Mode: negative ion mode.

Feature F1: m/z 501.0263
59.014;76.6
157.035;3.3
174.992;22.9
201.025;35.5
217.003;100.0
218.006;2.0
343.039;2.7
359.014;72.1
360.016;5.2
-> Unknown. CE 27.5.

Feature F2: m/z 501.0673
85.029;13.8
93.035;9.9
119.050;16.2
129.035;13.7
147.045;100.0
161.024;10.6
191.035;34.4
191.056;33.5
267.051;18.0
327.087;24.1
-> Tentative composition C23H17O13-. CE 27.5.
Peaks:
- 85.029: C4H5O2-
- 93.035: C6H5O-
- 119.050: C8H7O-
- 129.035: C9H5O-
- 147.045: C9H7O2-
- 161.024: C9H5O3-
- 191.035: C10H7O4-
- 267.051: C12H11O7-

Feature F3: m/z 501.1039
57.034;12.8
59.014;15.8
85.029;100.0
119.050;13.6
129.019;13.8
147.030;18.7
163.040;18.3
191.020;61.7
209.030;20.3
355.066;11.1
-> Likely formula C24H22O12 ([M-H]-, ion C24H21O12-). CE 27.5.
Peaks:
- 57.034: C3H5O-
- 59.014: C2H3O2-
- 85.029: C4H5O2-
- 119.050: C8H7O-
- 129.019: C5H5O4-
- 147.030: C5H7O5-
- 163.040: C9H7O3-
- 191.020: C6H7O7-
- 209.030: C6H9O8-

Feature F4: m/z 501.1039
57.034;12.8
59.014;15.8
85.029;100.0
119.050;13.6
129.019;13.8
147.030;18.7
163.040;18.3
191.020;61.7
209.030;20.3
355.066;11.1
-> Likely formula C24H22O12 ([M-H]-, ion C24H21O12-). Class: Organooxygen compounds. CE 27.5.
Peaks:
- 57.034: C3H5O-
- 59.014: C2H3O2-
- 85.029: C4H5O2-
- 119.050: C8H7O-
- 129.019: C5H5O4-
- 147.030: C5H7O5-
- 163.040: C9H7O3-
- 191.020: C6H7O7-
- 209.030: C6H9O8-

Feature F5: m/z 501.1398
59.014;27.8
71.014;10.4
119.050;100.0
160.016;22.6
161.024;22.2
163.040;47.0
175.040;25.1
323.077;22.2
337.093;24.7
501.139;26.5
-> Ion formula C25H25O11-; adduct and structure open. CE 27.5.
Peaks:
- 59.014: C2H3O2-
- 71.014: C3H3O2-
- 119.050: C8H7O-
- 161.024: C9H5O3-
- 163.040: C9H7O3-
- 175.040: C10H7O3-
- 323.077: C15H15O8-
- 337.093: C16H17O8-
- 501.139: C25H25O11- precursor
